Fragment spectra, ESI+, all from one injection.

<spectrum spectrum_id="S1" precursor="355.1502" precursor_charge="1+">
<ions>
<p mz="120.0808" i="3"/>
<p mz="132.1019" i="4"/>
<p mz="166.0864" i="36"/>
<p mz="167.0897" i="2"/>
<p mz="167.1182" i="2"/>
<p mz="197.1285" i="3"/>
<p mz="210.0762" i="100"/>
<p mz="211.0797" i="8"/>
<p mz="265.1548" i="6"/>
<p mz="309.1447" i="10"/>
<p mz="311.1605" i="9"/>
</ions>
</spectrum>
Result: Likely formula C16H22N2O7 ([M+H]+, ion C16H23N2O7+). Class: Carboxylic acids and derivatives. Estimated probability 0.93. It comes off at 192 s.
Peak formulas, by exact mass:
m/z 311.1605 C15H23N2O5+ (CO2 lost)
m/z 309.1447 C15H21N2O5+ (CH2O2 lost)
m/z 265.1548 C14H21N2O3+ (C2H2O4 lost)
m/z 210.0762 C10H12NO4+
m/z 166.0864 C9H12NO2+
m/z 132.1019 C6H14NO2+

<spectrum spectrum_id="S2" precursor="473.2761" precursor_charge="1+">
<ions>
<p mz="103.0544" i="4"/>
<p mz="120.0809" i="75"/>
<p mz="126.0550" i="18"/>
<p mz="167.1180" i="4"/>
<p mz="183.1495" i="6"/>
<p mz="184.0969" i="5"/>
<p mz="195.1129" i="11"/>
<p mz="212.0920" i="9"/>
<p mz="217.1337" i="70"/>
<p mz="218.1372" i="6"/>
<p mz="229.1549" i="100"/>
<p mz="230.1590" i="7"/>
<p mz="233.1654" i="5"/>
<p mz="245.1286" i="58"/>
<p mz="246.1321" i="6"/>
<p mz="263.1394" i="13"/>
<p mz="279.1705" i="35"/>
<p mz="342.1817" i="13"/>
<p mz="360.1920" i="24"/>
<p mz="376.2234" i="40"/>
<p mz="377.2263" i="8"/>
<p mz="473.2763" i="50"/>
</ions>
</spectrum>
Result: Likely formula C25H36N4O5 ([M+H]+, ion C25H37N4O5+). Estimated probability 0.99. It comes off at 197 s.
Peak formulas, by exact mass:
m/z 473.2763 C25H37N4O5+ precursor
m/z 376.2234 C20H30N3O4+ (C5H7NO lost)
m/z 360.1920 C19H26N3O4+
m/z 342.1817 C19H24N3O3+
m/z 279.1705 C15H23N2O3+
m/z 263.1394 C14H19N2O3+
m/z 245.1286 C14H17N2O2+
m/z 233.1654 C14H21N2O+
m/z 229.1549 C11H21N2O3+
m/z 217.1337 C13H17N2O+
m/z 212.0920 C10H14NO4+
m/z 195.1129 C10H15N2O2+
m/z 184.0969 C9H14NO3+
m/z 183.1495 C10H19N2O+
m/z 167.1180 C9H15N2O+
m/z 126.0550 C6H8NO2+
m/z 120.0809 C8H10N+
m/z 103.0544 C8H7+

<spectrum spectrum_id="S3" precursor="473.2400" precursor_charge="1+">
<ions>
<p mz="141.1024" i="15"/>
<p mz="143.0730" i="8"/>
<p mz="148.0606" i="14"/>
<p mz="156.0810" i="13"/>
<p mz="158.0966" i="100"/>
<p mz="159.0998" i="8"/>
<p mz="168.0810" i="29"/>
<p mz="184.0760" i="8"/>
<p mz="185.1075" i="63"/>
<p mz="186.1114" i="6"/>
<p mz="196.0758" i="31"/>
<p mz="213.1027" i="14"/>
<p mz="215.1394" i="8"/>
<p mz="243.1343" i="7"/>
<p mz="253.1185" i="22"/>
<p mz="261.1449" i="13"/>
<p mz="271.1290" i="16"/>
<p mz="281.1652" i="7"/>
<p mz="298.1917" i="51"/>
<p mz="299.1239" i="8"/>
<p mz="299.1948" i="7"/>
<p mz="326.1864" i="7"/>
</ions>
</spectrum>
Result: Likely formula C24H32N4O6 ([M+H]+, ion C24H33N4O6+). Estimated probability 0.97. It comes off at 181 s.
Peak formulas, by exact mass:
m/z 326.1864 C19H24N3O2+
m/z 299.1239 C13H19N2O6+
m/z 298.1917 C18H24N3O+
m/z 281.1652 C18H21N2O+
m/z 271.1290 C12H19N2O5+
m/z 261.1449 C11H21N2O5+
m/z 253.1185 C12H17N2O4+
m/z 243.1343 C11H19N2O4+
m/z 215.1394 C10H19N2O3+
m/z 213.1027 C13H13N2O+
m/z 196.0758 C13H10NO+
m/z 185.1075 C12H13N2+
m/z 184.0760 C12H10NO+
m/z 168.0810 C12H10N+
m/z 158.0966 C11H12N+
m/z 156.0810 C11H10N+
m/z 148.0606 C5H10NO4+
m/z 141.1024 C7H13N2O+

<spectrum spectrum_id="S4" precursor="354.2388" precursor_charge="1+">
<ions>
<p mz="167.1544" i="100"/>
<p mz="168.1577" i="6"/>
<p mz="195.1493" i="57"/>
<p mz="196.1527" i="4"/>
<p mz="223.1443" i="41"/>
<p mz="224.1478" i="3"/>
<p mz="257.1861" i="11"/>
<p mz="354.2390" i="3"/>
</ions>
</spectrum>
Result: Likely formula C18H31N3O4 ([M+H]+, ion C18H32N3O4+). Class: Carboxylic acids and derivatives. Estimated probability 0.92. It comes off at 163 s.
Peak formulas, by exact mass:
m/z 354.2390 C18H32N3O4+ precursor
m/z 257.1861 C13H25N2O3+ (C5H7NO lost)
m/z 223.1443 C12H19N2O2+
m/z 195.1493 C11H19N2O+
m/z 167.1544 C10H19N2+

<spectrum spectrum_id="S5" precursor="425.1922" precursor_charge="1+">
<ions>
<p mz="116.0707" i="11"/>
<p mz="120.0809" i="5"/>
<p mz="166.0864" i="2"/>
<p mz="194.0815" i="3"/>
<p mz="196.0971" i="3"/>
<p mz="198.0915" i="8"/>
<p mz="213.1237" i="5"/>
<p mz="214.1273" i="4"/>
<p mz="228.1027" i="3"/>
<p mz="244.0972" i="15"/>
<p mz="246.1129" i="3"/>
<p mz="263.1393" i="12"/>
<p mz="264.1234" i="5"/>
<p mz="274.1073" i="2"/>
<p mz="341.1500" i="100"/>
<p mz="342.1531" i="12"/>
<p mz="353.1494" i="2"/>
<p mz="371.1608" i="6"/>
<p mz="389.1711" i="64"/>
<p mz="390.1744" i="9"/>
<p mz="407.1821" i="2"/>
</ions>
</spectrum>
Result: Likely formula C20H28N2O8 ([M+H]+, ion C20H29N2O8+). Class: Carboxylic acids and derivatives. Estimated probability 0.97. It comes off at 130 s.
Ranked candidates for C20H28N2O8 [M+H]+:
O=C(CNC(Cc1ccccc1)C(=O)N1CCCC1C(=O)O)C(O)C(O)C(O)CO (in silico) 0.16
O=C(O)C1CCCN1C(=O)C(Cc1ccccc1)NCC1(O)OC(CO)C(O)C1O (in silico) 0.03
not listed 0.81
Peak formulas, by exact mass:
m/z 389.1711 C20H25N2O6+ (2 H2O lost)
m/z 371.1608 C20H23N2O5+ (3 H2O lost)
m/z 341.1500 C19H21N2O4+ (CH8O4 lost)
m/z 264.1234 C14H18NO4+
m/z 263.1393 C14H19N2O3+
m/z 244.0972 C14H14NO3+
m/z 213.1237 C10H17N2O3+
m/z 198.0915 C13H12NO+
m/z 120.0809 C8H10N+
m/z 116.0707 C5H10NO2+

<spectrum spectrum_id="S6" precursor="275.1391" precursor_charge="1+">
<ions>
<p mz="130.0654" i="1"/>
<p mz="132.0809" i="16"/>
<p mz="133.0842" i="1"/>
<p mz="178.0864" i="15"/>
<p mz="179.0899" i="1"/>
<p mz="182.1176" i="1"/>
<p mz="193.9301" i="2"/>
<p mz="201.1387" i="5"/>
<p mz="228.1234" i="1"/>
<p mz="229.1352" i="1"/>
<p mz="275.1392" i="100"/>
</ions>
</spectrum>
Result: Likely formula C15H18N2O3 ([M+H]+, ion C15H19N2O3+). Estimated probability 0.89. It comes off at 127 s.
Ranked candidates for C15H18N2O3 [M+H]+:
O=C(O)C1Cc2ccccc2CN1C(=O)C1CCCN1 0.16
O=C(O)C1c2ccccc2CCN1C(=O)C1CCCN1 0.05
O=C(O)C1CCCN1C(=O)C1Cc2ccccc2CN1 0.03
not listed 0.76
Peak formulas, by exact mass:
m/z 275.1392 C15H19N2O3+ precursor
m/z 201.1387 C13H17N2+ (C2H2O3 lost)
m/z 182.1176 C10H16NO2+ (C5H3NO lost)
m/z 178.0864 C10H12NO2+ (C5H7NO lost)
m/z 132.0809 C9H10N+

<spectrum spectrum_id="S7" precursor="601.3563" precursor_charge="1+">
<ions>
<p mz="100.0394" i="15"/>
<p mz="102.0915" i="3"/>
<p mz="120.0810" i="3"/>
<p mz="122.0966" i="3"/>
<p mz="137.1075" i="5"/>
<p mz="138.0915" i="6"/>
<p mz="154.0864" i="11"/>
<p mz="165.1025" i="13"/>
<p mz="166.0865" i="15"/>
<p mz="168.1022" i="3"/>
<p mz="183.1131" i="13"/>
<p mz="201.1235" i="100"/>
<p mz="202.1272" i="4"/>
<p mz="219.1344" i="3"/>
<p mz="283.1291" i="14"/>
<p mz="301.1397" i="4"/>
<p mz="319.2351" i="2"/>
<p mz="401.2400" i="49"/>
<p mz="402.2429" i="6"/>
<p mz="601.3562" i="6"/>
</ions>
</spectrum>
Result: Level 2: deferrioxamine E | C27H48N6O9 | [M+H]+ | O=C1CCC(=O)N(O)CCCCCNC(=O)CCC(=O)N(O)CCCCCNC(=O)CCC(=O)N(O)CCCCCN1. Class: Phenylpropanoids and polyketides > Macrolactams. It comes off at 176 s.
Peak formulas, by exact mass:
m/z 601.3562 C27H49N6O9+ precursor
m/z 401.2400 C18H33N4O6+
m/z 319.2351 C14H31N4O4+
m/z 301.1397 C13H21N2O6+
m/z 283.1291 C13H19N2O5+
m/z 219.1344 C9H19N2O4+
m/z 201.1235 C9H17N2O3+
m/z 183.1131 C9H15N2O2+
m/z 168.1022 C9H14NO2+
m/z 166.0865 C9H12NO2+
m/z 165.1025 C9H13N2O+
m/z 154.0864 C8H12NO2+
m/z 138.0915 C8H12NO+
m/z 102.0915 C5H12NO+
m/z 100.0394 C4H6NO2+

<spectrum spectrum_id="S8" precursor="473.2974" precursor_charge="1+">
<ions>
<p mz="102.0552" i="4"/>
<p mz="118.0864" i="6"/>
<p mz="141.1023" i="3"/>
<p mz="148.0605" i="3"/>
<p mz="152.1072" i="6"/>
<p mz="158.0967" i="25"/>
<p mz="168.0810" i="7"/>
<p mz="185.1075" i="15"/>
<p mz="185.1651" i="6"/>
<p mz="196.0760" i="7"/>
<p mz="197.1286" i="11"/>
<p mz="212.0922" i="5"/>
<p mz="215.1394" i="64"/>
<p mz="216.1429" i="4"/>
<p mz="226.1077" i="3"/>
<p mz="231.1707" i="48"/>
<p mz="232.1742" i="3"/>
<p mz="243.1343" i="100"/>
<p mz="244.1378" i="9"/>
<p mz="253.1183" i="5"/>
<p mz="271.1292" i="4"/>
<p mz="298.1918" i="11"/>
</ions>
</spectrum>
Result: Likely formula C22H40N4O7 ([M+H]+, ion C22H41N4O7+). Estimated probability 0.98. It comes off at 176 s.
Peak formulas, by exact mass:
m/z 298.1918 C20H26O2+•
m/z 253.1183 C12H17N2O4+
m/z 243.1343 C11H19N2O4+
m/z 231.1707 C11H23N2O3+
m/z 215.1394 C10H19N2O3+
m/z 212.0922 C10H14NO4+
m/z 197.1286 C10H17N2O2+
m/z 196.0760 C13H10NO+
m/z 185.1651 C10H21N2O+
m/z 185.1075 C12H13N2+
m/z 168.0810 C12H10N+
m/z 158.0967 C11H12N+
m/z 152.1072 C9H14NO+
m/z 118.0864 C5H12NO2+

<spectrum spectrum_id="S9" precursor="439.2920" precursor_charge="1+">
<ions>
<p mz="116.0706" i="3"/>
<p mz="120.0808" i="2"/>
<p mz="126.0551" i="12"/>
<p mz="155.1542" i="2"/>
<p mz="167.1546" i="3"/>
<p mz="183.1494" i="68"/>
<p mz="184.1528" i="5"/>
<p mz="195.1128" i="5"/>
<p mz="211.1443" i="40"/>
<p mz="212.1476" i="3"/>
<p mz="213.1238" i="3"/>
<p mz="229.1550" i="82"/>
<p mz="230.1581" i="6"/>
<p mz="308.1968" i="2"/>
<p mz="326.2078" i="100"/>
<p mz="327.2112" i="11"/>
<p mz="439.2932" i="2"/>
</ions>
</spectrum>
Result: Likely formula C22H38N4O5 ([M+H]+, ion C22H39N4O5+). Class: Polypeptides. Estimated probability 1.00. It comes off at 168 s.
Ranked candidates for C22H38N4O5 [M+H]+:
CC(C)CC(N)C(=O)N1CCCC1C(=O)N1CCCC1C(=O)NC(CC(C)C)C(=O)O 0.09
CCC(C)C(N)C(=O)N1CCCC1C(=O)N1CCCC1C(=O)NC(CC(C)C)C(=O)O (in silico) 0.07
CCC(C)C(NC(=O)C1CCCN1C(=O)C1CCCN1C(=O)C(N)CC(C)C)C(=O)O (in silico) 0.04
CCC(C)C(N)C(=O)N1CCCC1C(=O)N1CCCC1C(=O)NC(C(=O)O)C(C)CC (in silico) 0.04
not listed 0.76
Peak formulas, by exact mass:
m/z 439.2932 C22H39N4O5+ precursor
m/z 326.2078 C16H28N3O4+
m/z 229.1550 C11H21N2O3+
m/z 211.1443 C11H19N2O2+
m/z 195.1128 C10H15N2O2+
m/z 183.1494 C10H19N2O+
m/z 126.0551 C6H8NO2+

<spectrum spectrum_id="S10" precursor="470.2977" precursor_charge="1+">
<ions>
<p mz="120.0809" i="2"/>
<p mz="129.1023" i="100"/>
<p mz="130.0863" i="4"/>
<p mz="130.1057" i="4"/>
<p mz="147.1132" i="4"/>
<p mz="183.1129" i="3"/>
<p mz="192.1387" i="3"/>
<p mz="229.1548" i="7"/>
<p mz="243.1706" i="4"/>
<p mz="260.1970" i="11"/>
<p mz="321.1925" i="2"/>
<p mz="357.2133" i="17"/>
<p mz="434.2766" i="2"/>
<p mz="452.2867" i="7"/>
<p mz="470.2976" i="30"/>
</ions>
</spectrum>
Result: The ion is C22H40N5O6+. Estimated probability 0.91. It comes off at 153 s.
Peak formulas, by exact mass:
m/z 470.2976 C22H40N5O6+ precursor
m/z 452.2867 C22H38N5O5+ (H2O lost)
m/z 357.2133 C16H29N4O5+
m/z 260.1970 C12H26N3O3+
m/z 243.1706 C12H23N2O3+
m/z 229.1548 C11H21N2O3+
m/z 129.1023 C6H13N2O+

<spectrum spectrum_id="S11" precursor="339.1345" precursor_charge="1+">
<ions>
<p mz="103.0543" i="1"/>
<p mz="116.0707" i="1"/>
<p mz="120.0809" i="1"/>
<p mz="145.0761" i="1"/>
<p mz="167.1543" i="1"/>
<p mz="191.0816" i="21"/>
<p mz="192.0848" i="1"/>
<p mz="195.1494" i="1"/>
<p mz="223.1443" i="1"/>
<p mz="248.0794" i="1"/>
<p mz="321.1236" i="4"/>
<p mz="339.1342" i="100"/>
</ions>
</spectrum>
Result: Likely formula C19H18N2O4 ([M+H]+, ion C19H19N2O4+). Estimated probability 0.85. It comes off at 155 s.
Ranked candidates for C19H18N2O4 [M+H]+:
Cc1ccc2nc(COC(=O)C(O)Cc3ccccc3)cc(=O)n2c1 0.11
O=C(Cc1ccc(CO)cc1)NC1=NC(c2ccc(O)cc2O)=CC1 0.05
Cc1cccn2c(=O)cc(COC(=O)C(C)Oc3ccccc3)nc12 0.03
not listed 0.81
Peak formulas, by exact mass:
m/z 339.1342 C19H19N2O4+ precursor
m/z 321.1236 C19H17N2O3+ (H2O lost)
m/z 191.0816 C10H11N2O2+
m/z 116.0707 C5H10NO2+
m/z 103.0543 C8H7+

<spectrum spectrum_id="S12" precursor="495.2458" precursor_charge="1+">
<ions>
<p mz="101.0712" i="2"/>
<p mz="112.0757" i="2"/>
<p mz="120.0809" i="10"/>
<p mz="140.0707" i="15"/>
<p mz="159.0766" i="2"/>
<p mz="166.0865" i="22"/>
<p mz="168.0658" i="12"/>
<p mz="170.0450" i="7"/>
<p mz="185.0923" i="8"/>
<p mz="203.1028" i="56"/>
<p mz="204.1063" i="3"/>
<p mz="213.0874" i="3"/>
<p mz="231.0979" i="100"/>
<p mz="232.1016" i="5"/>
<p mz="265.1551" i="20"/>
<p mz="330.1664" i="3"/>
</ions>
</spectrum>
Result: Likely formula C23H34N4O8 ([M+H]+, ion C23H35N4O8+). Estimated probability 0.99. It comes off at 149 s.
Ranked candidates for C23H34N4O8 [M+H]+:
CC(C)C(NC(=O)C(CCC(=O)O)NC(=O)C(N)C(C)O)C(=O)NC(Cc1ccccc1)C(=O)O (in silico) 0.17
not listed 0.83
Peak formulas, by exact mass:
m/z 265.1551 C14H21N2O3+
m/z 231.0979 C9H15N2O5+
m/z 203.1028 C8H15N2O4+
m/z 185.0923 C8H13N2O3+
m/z 170.0450 C7H8NO4+
m/z 168.0658 C8H10NO3+
m/z 166.0865 C9H12NO2+
m/z 140.0707 C7H10NO2+
m/z 120.0809 C8H10N+

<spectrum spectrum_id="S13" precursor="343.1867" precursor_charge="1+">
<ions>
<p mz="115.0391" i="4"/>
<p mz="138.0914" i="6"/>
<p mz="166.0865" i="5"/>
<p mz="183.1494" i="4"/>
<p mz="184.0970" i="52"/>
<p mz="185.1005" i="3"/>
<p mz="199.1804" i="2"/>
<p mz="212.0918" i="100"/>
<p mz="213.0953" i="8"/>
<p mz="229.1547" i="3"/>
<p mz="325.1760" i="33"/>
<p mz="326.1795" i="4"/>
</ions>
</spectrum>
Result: Likely formula C16H26N2O6 ([M+H]+, ion C16H27N2O6+). Estimated probability 0.99. It comes off at 186 s.
Ranked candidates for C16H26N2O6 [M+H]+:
CCC(C)C(NC(=O)C1CCCN1C(=O)CCCC(=O)O)C(=O)O (in silico) 0.07
CC(C)CC(NC(=O)C1CCCN1C(=O)CCCC(=O)O)C(=O)O (in silico) 0.05
not listed 0.88
Peak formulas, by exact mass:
m/z 325.1760 C16H25N2O5+ (H2O lost)
m/z 212.0918 C10H14NO4+
m/z 184.0970 C9H14NO3+
m/z 166.0865 C9H12NO2+
m/z 138.0914 C8H12NO+
m/z 115.0391 C5H7O3+

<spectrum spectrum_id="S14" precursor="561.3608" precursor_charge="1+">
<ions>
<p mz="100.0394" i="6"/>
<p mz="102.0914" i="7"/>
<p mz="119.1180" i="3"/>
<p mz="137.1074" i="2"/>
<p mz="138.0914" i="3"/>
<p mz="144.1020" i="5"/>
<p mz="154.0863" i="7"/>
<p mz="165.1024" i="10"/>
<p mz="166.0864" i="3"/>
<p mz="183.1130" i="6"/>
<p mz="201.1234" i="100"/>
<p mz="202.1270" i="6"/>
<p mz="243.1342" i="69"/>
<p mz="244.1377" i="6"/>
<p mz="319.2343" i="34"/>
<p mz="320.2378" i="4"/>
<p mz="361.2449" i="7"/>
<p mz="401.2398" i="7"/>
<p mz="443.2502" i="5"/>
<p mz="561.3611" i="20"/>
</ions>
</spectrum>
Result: C25H48N6O8, seen as [M+H]+. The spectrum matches deferoxamine, CC(=O)N(O)CCCCCNC(=O)CCC(=O)N(O)CCCCCNC(=O)CCC(=O)N(O)CCCCCN (MSI level 2). Isomers are not excluded. Class: Organic acids and derivatives / Carboxylic acids and derivatives. It comes off at 136 s.
Peak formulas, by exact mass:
m/z 561.3611 C25H49N6O8+ precursor
m/z 443.2502 C20H35N4O7+
m/z 401.2398 C18H33N4O6+
m/z 361.2449 C16H33N4O5+
m/z 319.2343 C14H31N4O4+ (*N(O)CCCCCNC(=O)CCC(=O)N(O)CCCCCN)
m/z 243.1342 C11H19N2O4+ (*C(=O)CCC(=O)NCCCCCN(O)C(C)=O)
m/z 201.1234 C9H17N2O3+
m/z 183.1130 C9H15N2O2+
m/z 166.0864 C9H12NO2+
m/z 165.1024 C9H13N2O+
m/z 154.0863 C8H12NO2+
m/z 144.1020 C7H14NO2+ (*CCCCCN(O)C(C)=O)
m/z 138.0914 C8H12NO+
m/z 137.1074 C8H13N2+
m/z 119.1180 C5H15N2O+ (*N(O)CCCCCN)
m/z 102.0914 C5H12NO+
m/z 100.0394 C4H6NO2+

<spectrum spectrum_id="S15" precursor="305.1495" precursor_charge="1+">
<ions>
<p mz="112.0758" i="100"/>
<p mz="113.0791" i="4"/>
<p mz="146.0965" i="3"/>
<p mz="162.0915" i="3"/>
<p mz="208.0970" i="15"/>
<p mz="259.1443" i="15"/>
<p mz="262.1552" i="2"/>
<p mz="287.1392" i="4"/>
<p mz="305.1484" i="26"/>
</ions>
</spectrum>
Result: The ion is C16H21N2O4+. Class: Carboxylic acids and derivatives. Possibly formed in the source. Estimated probability 0.98. It comes off at 124 s.
Peak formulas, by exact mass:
m/z 305.1484 C16H21N2O4+ precursor
m/z 287.1392 C16H19N2O3+ (H2O lost)
m/z 259.1443 C15H19N2O2+ (CH2O2 lost)
m/z 208.0970 C11H14NO3+ (C5H7NO lost)
m/z 112.0758 C6H10NO+

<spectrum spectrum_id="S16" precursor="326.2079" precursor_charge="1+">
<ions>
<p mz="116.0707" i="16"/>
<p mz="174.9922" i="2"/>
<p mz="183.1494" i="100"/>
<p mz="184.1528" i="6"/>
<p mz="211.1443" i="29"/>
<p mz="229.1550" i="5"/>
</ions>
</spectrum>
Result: Likely formula C16H27N3O4 ([M+H]+, ion C16H28N3O4+). Estimated probability 0.99. It comes off at 146 s.
Ranked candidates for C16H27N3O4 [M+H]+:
Pro-Ile-Pro, CCC(C)C(NC(=O)C1CCCN1)C(=O)N1CCCC1C(=O)O 0.29
Pro-Leu-Pro, CC(C)CC(NC(=O)C1CCCN1)C(=O)N1CCCC1C(=O)O 0.14
not listed 0.57
Peak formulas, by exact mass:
m/z 229.1550 C11H21N2O3+ (C5H7NO lost)
m/z 211.1443 C11H19N2O2+
m/z 183.1494 C10H19N2O+
m/z 116.0707 C5H10NO2+

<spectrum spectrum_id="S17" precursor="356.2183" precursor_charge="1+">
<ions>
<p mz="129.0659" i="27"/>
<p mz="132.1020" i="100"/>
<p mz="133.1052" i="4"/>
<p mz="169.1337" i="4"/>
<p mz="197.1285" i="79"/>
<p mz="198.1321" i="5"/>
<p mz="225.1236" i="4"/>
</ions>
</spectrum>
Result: Likely formula C17H29N3O5 ([M+H]+, ion C17H30N3O5+). Estimated probability 0.91. It comes off at 196 s.
Peak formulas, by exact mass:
m/z 197.1285 C10H17N2O2+
m/z 169.1337 C9H17N2O+
m/z 132.1020 C6H14NO2+
m/z 129.0659 C5H9N2O2+

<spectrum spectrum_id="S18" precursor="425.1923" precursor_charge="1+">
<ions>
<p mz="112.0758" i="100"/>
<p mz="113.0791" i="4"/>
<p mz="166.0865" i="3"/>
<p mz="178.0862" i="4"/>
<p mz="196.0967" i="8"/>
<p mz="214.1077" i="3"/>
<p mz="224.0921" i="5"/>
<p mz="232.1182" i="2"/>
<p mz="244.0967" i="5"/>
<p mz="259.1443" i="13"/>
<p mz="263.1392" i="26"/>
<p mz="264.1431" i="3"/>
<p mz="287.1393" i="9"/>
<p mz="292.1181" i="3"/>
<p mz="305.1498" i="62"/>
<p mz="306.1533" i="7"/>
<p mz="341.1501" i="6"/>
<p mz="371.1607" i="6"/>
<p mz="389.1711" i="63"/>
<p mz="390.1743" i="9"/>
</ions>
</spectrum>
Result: Likely formula C20H28N2O8 ([M+H]+, ion C20H29N2O8+). Class: Carboxylic acids and derivatives. Estimated probability 1.00. It comes off at 162 s.
Peak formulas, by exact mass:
m/z 389.1711 C20H25N2O6+ (2 H2O lost)
m/z 371.1607 C20H23N2O5+ (3 H2O lost)
m/z 341.1501 C19H21N2O4+ (CH8O4 lost)
m/z 305.1498 C16H21N2O4+
m/z 287.1393 C16H19N2O3+
m/z 263.1392 C14H19N2O3+
m/z 259.1443 C15H19N2O2+
m/z 244.0967 C14H14NO3+
m/z 224.0921 C11H14NO4+
m/z 196.0967 C10H14NO3+
m/z 112.0758 C6H10NO+

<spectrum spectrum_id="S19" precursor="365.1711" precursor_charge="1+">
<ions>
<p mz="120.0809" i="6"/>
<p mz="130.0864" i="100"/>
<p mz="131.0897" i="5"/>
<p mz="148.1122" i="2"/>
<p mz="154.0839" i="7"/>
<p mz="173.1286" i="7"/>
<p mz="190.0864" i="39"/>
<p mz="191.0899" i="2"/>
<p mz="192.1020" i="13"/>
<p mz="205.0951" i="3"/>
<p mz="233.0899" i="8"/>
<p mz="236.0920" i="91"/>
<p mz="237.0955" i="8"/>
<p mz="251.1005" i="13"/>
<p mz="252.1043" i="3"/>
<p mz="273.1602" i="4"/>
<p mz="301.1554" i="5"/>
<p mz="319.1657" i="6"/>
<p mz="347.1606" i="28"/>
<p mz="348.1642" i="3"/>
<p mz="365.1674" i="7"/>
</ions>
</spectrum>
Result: Likely formula C18H24N2O6 ([M+H]+, ion C18H25N2O6+). Estimated probability 0.75. It comes off at 168 s.
Peak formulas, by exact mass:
m/z 365.1674 C18H25N2O6+ precursor
m/z 347.1606 C18H23N2O5+ (H2O lost)
m/z 319.1657 C17H23N2O4+ (CH2O2 lost)
m/z 301.1554 C17H21N2O3+ (CH2O2 + H2O lost)
m/z 236.0920 C12H14NO4+
m/z 192.1020 C11H14NO2+
m/z 190.0864 C11H12NO2+
m/z 173.1286 C8H17N2O2+
m/z 130.0864 C6H12NO2+
m/z 120.0809 C8H10N+

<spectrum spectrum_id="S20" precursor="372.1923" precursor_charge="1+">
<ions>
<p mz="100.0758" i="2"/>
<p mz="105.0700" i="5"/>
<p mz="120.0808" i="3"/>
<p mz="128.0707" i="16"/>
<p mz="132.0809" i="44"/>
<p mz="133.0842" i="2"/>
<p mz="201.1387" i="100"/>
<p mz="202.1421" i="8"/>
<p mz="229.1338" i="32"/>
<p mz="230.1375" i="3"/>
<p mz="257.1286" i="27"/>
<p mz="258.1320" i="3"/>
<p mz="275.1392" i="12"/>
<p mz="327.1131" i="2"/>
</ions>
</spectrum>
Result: Likely formula C20H25N3O4 ([M+H]+, ion C20H26N3O4+). Class: Carboxylic acids and derivatives. Estimated probability 0.98. It comes off at 166 s.
Peak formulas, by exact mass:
m/z 275.1392 C15H19N2O3+ (C5H7NO lost)
m/z 257.1286 C15H17N2O2+
m/z 229.1338 C14H17N2O+
m/z 201.1387 C13H17N2+
m/z 132.0809 C9H10N+
m/z 128.0707 C6H10NO2+
m/z 105.0700 C8H9+

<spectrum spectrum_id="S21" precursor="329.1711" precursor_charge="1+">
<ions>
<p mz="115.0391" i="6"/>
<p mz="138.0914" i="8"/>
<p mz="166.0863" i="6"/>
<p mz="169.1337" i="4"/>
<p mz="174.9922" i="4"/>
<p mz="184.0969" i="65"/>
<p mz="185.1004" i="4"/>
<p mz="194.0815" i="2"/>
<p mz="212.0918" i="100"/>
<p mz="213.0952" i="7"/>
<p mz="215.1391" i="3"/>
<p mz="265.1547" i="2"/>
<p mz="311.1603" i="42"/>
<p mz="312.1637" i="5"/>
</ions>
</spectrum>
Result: Likely formula C15H24N2O6 ([M+H]+, ion C15H25N2O6+). Class: Carboxylic acids and derivatives. Estimated probability 1.00. It comes off at 155 s.
Ranked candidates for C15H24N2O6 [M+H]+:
CC(C)C(NC(=O)C1CCCN1C(=O)CCCC(=O)O)C(=O)O (in silico) 0.21
not listed 0.79
Peak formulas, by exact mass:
m/z 311.1603 C15H23N2O5+ (H2O lost)
m/z 212.0918 C10H14NO4+
m/z 184.0969 C9H14NO3+
m/z 166.0863 C9H12NO2+
m/z 138.0914 C8H12NO+
m/z 115.0391 C5H7O3+

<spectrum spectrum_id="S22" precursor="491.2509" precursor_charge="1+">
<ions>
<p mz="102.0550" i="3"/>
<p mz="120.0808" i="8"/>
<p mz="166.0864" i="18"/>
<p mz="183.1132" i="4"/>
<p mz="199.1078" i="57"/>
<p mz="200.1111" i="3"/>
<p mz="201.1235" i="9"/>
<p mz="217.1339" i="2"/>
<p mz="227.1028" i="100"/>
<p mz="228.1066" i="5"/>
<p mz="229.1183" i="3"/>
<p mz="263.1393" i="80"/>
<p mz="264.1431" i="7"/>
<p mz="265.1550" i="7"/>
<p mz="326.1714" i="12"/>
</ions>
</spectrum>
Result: Likely formula C24H34N4O7 ([M+H]+, ion C24H35N4O7+). Estimated probability 0.98. It comes off at 157 s.
Ranked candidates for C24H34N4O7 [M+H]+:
CC(C)C(NC(=O)C(CCC(=O)O)NC(=O)C1CCCN1)C(=O)NC(Cc1ccccc1)C(=O)O (in silico) 0.13
not listed 0.87
Peak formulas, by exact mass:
m/z 326.1714 C15H24N3O5+
m/z 265.1550 C14H21N2O3+
m/z 263.1393 C14H19N2O3+
m/z 227.1028 C10H15N2O4+
m/z 201.1235 C9H17N2O3+
m/z 199.1078 C9H15N2O3+
m/z 166.0864 C9H12NO2+
m/z 120.0808 C8H10N+

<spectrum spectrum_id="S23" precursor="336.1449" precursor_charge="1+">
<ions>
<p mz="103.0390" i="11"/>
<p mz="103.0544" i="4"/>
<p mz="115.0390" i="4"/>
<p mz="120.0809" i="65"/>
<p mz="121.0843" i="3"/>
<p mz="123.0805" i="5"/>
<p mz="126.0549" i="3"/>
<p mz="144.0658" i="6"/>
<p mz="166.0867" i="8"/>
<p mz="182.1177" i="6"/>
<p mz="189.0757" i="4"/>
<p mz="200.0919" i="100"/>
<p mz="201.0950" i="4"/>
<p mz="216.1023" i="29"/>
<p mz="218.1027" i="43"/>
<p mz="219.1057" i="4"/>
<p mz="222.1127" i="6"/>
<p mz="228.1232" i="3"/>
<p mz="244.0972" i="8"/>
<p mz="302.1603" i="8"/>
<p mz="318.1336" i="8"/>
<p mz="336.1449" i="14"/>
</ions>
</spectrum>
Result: The ion is C17H22NO6+. Class: Carboxylic acids and derivatives. Estimated probability 0.91. It comes off at 174 s.
Peak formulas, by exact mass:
m/z 336.1449 C17H22NO6+ precursor
m/z 318.1336 C17H20NO5+ (H2O lost)
m/z 244.0972 C14H14NO3+ (C3H8O3 lost)
m/z 222.1127 C12H16NO3+
m/z 218.1027 C9H16NO5+
m/z 216.1023 C13H14NO2+
m/z 200.0919 C9H14NO4+
m/z 189.0757 C8H13O5+
m/z 182.1177 C10H16NO2+
m/z 166.0867 C9H12NO2+
m/z 144.0658 C6H10NO3+
m/z 123.0805 C8H11O+
m/z 120.0809 C8H10N+
m/z 103.0544 C8H7+
m/z 103.0390 C4H7O3+

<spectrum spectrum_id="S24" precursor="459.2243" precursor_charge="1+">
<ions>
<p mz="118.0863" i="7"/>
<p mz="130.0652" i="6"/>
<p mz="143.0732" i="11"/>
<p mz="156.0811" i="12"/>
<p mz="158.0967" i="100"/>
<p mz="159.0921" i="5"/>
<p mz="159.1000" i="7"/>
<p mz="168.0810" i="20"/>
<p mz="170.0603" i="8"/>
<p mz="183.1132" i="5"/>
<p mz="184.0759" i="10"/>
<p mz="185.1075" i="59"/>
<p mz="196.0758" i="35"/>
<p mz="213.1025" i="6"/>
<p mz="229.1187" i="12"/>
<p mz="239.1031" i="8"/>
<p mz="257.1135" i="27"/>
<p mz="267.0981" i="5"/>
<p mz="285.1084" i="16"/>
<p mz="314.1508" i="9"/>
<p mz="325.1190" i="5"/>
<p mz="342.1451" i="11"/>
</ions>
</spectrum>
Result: Likely formula C23H30N4O6 ([M+H]+, ion C23H31N4O6+). Class: Carboxylic acids and derivatives. Estimated probability 0.99. It comes off at 196 s.
Peak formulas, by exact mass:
m/z 342.1451 C18H20N3O4+
m/z 325.1190 C18H17N2O4+
m/z 314.1508 C17H20N3O3+
m/z 285.1084 C12H17N2O6+
m/z 267.0981 C12H15N2O5+
m/z 257.1135 C11H17N2O5+
m/z 239.1031 C11H15N2O4+
m/z 229.1187 C10H17N2O4+
m/z 213.1025 C13H13N2O+
m/z 196.0758 C13H10NO+
m/z 185.1075 C12H13N2+
m/z 184.0759 C12H10NO+
m/z 183.1132 C9H15N2O2+
m/z 170.0603 C11H8NO+
m/z 168.0810 C12H10N+
m/z 159.0921 C10H11N2+
m/z 158.0967 C11H12N+
m/z 156.0811 C11H10N+
m/z 143.0732 C10H9N+•
m/z 130.0652 C9H8N+
m/z 118.0863 C5H12NO2+

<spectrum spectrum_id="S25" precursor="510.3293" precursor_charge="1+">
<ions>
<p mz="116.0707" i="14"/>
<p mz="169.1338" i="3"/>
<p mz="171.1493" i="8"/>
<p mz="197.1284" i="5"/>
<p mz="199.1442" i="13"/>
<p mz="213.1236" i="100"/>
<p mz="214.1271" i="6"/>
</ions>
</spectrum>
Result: The ion is C25H44N5O6+. Class: Polypeptides. Estimated probability 1.00. It comes off at 125 s.
Peak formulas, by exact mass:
m/z 213.1236 C10H17N2O3+
m/z 199.1442 C10H19N2O2+
m/z 197.1284 C10H17N2O2+
m/z 171.1493 C9H19N2O+
m/z 116.0707 C5H10NO2+

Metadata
Sample origin: Streptomyces sp. BK561
Acquired on: Q Exactive
Strain: Streptomyces sp. BK561
Method: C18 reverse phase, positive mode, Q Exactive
Extract: methanol-water (1:1)
Material: culture supernatant
Medium: R2A
Title: Populus trees 153 microbial isolates
Keywords: Populus tree, Plant-microbiome
Accession: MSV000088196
